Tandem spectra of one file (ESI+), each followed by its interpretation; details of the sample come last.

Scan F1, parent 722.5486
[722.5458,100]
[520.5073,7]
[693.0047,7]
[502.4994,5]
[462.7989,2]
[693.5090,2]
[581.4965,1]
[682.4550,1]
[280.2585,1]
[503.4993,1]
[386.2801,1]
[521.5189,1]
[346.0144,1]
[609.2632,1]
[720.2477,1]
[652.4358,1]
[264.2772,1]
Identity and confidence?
Ion formula C40H78NNaO6P+; adduct and structure open. Another ion of the same compound would help confirm this. Eluted at 6.0 min.
Fragment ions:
  m/z 722.5458 precursor
  m/z 581.4965 C39H65O3+

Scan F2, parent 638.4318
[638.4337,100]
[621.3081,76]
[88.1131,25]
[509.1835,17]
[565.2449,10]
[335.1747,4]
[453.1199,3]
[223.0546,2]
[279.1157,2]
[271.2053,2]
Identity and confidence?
No confident match or formula. Eluted at 5.6 min.

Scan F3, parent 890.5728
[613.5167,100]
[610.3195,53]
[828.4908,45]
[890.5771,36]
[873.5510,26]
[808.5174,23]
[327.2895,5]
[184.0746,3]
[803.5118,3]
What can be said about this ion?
Ion formula C46H85NO13P+; adduct and structure open. Eluted at 5.6 min.
Fragment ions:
  m/z 890.5771 precursor
  m/z 873.5510 C46H82O13P+ (loss of NH3)
  m/z 613.5167 C40H69O4+
  m/z 327.2895 C20H39O3+

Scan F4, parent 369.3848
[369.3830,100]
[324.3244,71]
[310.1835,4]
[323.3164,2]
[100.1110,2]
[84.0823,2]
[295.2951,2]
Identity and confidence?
Ion formula C23H49N2O+; adduct and structure open. Eluted at 4.4 min.
Ranked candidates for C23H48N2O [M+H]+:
  18% Stearamidopropyl dimethylamine, CCCCCCCCCCCCCCCCCC(=O)NCCCN(C)C
  14% N-[3-(dimethylamino)propyl]-16-methylheptadecanamide, CC(C)CCCCCCCCCCCCCCC(=O)NCCCN(C)C
  4% N-[1-(dimethylamino)propan-2-yl]octadecanamide, CCCCCCCCCCCCCCCCCC(=O)NC(C)CN(C)C
  64% something else
Fragment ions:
  m/z 369.3830 precursor
  m/z 324.3244 C21H42NO+ (loss of C2H7N)

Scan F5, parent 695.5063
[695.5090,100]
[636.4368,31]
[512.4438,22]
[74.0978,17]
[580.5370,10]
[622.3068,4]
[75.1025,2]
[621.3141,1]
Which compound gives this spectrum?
Ion C37H73N2NaO6P+, likely [M+Na]+ of C37H73N2O6P; structure open. Eluted at 4.6 min.
Fragment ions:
  m/z 695.5090 precursor
  m/z 636.4368 C34H64NNaO6P+ (loss of C3H9N)

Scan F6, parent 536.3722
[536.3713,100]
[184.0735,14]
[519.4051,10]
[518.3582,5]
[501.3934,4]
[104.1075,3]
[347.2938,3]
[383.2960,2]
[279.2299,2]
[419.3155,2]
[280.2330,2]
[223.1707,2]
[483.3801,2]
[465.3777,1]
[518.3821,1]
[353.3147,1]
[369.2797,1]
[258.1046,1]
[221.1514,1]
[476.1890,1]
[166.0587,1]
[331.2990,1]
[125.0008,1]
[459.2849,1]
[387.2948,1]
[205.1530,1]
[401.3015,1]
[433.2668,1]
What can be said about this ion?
Fragments are those of a lysophosphatidylcholine. Mass fits LPC 19:1, C27H54NO7P, as [M+H]+. The chain is known only by its carbons and double bonds. Eluted at 2.2 min.
Fragment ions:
  m/z 536.3713 precursor
  m/z 518.3582 C27H53NO6P+ (loss of H2O)
  m/z 459.2849 C24H44O6P+ (loss of C3H11NO)
  m/z 419.3155 C26H43O4+
  m/z 383.2960 C26H39O2+
  m/z 223.1707 C14H23O2+
  m/z 184.0735 C5H15NO4P+
  m/z 125.0008 C2H6O4P+
  m/z 104.1075 C5H14NO+

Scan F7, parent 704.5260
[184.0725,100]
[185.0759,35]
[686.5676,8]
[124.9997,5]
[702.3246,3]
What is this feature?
[M+H]+ of PC 30:1, C38H74NO8P (rule-based lipid annotation). Only the total of carbons and double bonds is known. Eluted at 5.9 min.
Fragment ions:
  m/z 184.0725 C5H15NO4P+
  m/z 124.9997 C2H6O4P+

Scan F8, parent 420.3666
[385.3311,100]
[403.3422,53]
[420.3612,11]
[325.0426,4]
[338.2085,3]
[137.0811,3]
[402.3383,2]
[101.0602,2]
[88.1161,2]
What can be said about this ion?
Ion C23H50NO5+, likely [M+NH4]+ of C23H46O5; structure open. Eluted at 3.5 min.
Ranked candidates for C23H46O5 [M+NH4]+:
  7% [3-hydroxy-2,2-bis(hydroxymethyl)propyl] octadecanoate, CCCCCCCCCCCCCCCCCC(=O)OCC(CO)(CO)CO
  5% CC(C)CCCCCCCCCCCCCCC(=O)OCC(CO)(CO)CO
  88% something else
Fragment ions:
  m/z 403.3422 C23H47O5+ (loss of NH3)
  m/z 385.3311 C23H45O4+ (loss of H2O + NH3)

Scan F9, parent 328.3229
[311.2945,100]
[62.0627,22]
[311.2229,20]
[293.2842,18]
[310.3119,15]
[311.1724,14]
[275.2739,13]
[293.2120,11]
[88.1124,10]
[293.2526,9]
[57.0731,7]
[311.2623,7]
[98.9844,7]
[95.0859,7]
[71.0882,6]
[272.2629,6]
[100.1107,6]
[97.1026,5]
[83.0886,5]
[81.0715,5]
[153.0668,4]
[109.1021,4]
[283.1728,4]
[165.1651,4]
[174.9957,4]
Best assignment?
Ion formula C20H42NO2+; adduct and structure open. Eluted at 3.2 min.
Ranked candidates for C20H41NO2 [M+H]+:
  28% NAE 18:0, CCCCCCCCCCCCCCCCCC(=O)NCCO
  72% something else
Fragment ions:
  m/z 311.2945 C20H39O2+ (loss of NH3)
  m/z 310.3119 C20H40NO+ (loss of H2O)
  m/z 293.2842 C20H37O+ (loss of H2O + NH3)
  m/z 275.2739 C20H35+ (loss of 2 H2O + NH3)
  m/z 109.1021 C8H13+
  m/z 95.0859 C7H11+
  m/z 88.1124 C5H14N+

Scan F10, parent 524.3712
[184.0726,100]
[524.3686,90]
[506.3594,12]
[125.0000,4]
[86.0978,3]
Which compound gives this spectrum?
Ion formula C26H55NO7P+; adduct and structure open. Eluted at 2.2 min.
Fragment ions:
  m/z 524.3686 precursor
  m/z 506.3594 C26H53NO6P+ (loss of H2O)
  m/z 184.0726 C5H15NO4P+
  m/z 125.0000 C2H6O4P+

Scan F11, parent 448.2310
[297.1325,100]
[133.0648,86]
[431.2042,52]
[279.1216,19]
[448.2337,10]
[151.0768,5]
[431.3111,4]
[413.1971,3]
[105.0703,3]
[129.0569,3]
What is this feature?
Ion C24H34NO7+, likely [M+NH4]+ of C24H30O7; structure open. Eluted at 0.6 min.
Fragment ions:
  m/z 448.2337 precursor
  m/z 431.2042 C24H31O7+ (loss of NH3)
  m/z 297.1325 C15H21O6+
  m/z 279.1216 C15H19O5+
  m/z 151.0768 C9H11O2+
  m/z 133.0648 C9H9O+

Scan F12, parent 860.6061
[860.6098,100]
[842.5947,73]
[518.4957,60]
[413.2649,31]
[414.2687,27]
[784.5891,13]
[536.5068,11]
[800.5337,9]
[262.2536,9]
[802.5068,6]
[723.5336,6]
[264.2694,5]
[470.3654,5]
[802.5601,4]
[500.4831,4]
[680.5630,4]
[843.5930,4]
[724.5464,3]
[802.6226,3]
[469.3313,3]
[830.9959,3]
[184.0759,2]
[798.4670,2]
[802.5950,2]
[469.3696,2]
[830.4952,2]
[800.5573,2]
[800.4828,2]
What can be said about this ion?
Ion C46H86NO13+, likely [M+H]+ of C46H85NO13; structure open. Class: Sphingolipids. Eluted at 5.4 min.
Fragment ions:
  m/z 860.6098 precursor
  m/z 842.5947 C46H84NO12+ (loss of H2O)
  m/z 800.5337 C43H76O13+•
  m/z 784.5891 C44H82NO10+ (loss of C2H4O3)
  m/z 536.5068 C34H66NO3+
  m/z 518.4957 C34H64NO2+
  m/z 500.4831 C34H62NO+
  m/z 470.3654 C30H48NO3+
  m/z 414.2687 C18H40NO9+
  m/z 264.2694 C18H34N+
  m/z 262.2536 C18H32N+

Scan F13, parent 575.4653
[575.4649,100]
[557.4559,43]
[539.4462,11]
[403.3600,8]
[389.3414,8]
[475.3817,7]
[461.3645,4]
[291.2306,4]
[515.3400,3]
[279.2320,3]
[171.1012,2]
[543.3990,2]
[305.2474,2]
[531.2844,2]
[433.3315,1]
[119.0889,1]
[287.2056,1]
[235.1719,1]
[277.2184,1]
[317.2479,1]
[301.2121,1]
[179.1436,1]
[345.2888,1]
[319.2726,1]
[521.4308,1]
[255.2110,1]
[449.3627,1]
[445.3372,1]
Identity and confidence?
Ion formula probably C36H63O5+. Another ion of the same compound would help confirm this. Eluted at 2.6 min.
Fragment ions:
  m/z 575.4649 precursor
  m/z 557.4559 C36H61O4+ (loss of H2O)
  m/z 539.4462 C36H59O3+ (loss of 2 H2O)
  m/z 475.3817 C30H51O4+
  m/z 461.3645 C29H49O4+
  m/z 403.3600 C27H47O2+
  m/z 389.3414 C26H45O2+
  m/z 291.2306 C19H31O2+
  m/z 279.2320 C18H31O2+
  m/z 171.1012 C9H15O3+

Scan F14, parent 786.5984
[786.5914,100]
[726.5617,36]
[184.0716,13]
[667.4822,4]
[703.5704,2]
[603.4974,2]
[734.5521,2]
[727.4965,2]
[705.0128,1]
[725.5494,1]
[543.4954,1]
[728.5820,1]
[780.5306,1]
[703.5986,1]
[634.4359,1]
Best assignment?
Unknown. Eluted at 5.9 min.

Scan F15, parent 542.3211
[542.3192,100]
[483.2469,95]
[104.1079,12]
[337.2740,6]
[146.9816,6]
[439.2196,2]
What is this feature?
Ion formula C26H50NNaO7P+; adduct and structure open. Class: Glycerophospholipids. Eluted at 1.4 min.
Fragment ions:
  m/z 542.3192 precursor
  m/z 483.2469 C23H41NaO7P+ (loss of C3H9N)
  m/z 146.9816 C2H5NaO4P+
  m/z 104.1079 C5H14NO+

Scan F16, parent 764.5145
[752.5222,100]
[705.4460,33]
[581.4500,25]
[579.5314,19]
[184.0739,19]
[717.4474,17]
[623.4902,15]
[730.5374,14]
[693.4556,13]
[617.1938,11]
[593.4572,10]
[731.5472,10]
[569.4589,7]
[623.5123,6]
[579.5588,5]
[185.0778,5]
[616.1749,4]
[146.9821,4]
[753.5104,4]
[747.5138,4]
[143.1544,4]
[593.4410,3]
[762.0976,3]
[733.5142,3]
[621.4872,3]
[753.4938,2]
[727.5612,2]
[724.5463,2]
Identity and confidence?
Ion formula C41H76NNaO8P+; adduct and structure open. Eluted at 5.7 min.
Fragment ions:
  m/z 705.4460 C38H67NaO8P+ (loss of C3H9N)
  m/z 623.5123 C36H73NaO4P+
  m/z 146.9821 C2H5NaO4P+

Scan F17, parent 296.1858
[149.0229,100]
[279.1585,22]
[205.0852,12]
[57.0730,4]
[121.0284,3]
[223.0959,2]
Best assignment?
Ion formula C16H26NO4+; adduct and structure open. Eluted at 1.1 min.
Fragment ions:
  m/z 279.1585 C16H23O4+ (loss of NH3)
  m/z 149.0229 C8H5O3+

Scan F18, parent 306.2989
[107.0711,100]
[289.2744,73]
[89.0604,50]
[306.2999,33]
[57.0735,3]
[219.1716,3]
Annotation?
Ion C17H40NO3+, likely [M+NH4]+ of C17H36O3; structure open. Class: Organooxygen compounds. Eluted at 2.3 min.
Ranked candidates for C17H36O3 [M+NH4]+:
  44% 2-(2-tridecoxyethoxy)ethanol, CCCCCCCCCCCCCOCCOCCO
  3% 2-[2-(11-methyldodecoxy)ethoxy]ethanol, CC(C)CCCCCCCCCCOCCOCCO
  53% something else
Fragment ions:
  m/z 306.2999 precursor
  m/z 289.2744 C17H37O3+ (loss of NH3)
  m/z 107.0711 C4H11O3+

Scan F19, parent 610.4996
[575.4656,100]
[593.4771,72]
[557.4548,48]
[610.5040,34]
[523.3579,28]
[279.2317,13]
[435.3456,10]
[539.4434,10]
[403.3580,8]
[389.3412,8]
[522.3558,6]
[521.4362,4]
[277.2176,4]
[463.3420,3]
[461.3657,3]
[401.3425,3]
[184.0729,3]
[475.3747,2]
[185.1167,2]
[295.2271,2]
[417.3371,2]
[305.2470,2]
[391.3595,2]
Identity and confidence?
Ion C36H68NO6+, likely [M+NH4]+ of C36H64O6; structure open. Eluted at 1.8 min.
Fragment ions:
  m/z 610.5040 precursor
  m/z 593.4771 C36H65O6+ (loss of NH3)
  m/z 575.4656 C36H63O5+ (loss of H2O + NH3)
  m/z 557.4548 C36H61O4+ (loss of 2 H2O + NH3)
  m/z 539.4434 C36H59O3+ (loss of H9NO3)
  m/z 521.4362 C36H57O2+ (loss of H11NO4)
  m/z 435.3456 C27H47O4+
  m/z 403.3580 C27H47O2+
  m/z 389.3412 C26H45O2+
  m/z 279.2317 C18H31O2+

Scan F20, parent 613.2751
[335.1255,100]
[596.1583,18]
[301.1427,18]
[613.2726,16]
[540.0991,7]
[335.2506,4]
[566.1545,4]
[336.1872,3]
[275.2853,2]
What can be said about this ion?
Not annotated. Eluted at 1.1 min.

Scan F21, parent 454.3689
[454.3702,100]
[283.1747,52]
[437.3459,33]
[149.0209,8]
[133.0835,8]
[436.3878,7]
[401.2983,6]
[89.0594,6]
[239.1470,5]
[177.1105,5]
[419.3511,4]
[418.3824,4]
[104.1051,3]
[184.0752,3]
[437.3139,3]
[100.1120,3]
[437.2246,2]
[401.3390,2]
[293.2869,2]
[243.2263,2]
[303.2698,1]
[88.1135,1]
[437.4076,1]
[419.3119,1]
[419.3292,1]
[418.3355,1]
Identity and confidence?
Unassigned. Eluted at 1.3 min.

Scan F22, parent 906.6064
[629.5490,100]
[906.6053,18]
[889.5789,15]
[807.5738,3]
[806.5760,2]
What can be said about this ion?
[M+NH4]+ of PI 38:3, C47H85O13P (rule-based lipid annotation). Only the total of carbons and double bonds is known. Eluted at 6.1 min.
Fragment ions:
  m/z 906.6053 precursor
  m/z 889.5789 C47H86O13P+ (loss of NH3)
  m/z 629.5490 C41H73O4+

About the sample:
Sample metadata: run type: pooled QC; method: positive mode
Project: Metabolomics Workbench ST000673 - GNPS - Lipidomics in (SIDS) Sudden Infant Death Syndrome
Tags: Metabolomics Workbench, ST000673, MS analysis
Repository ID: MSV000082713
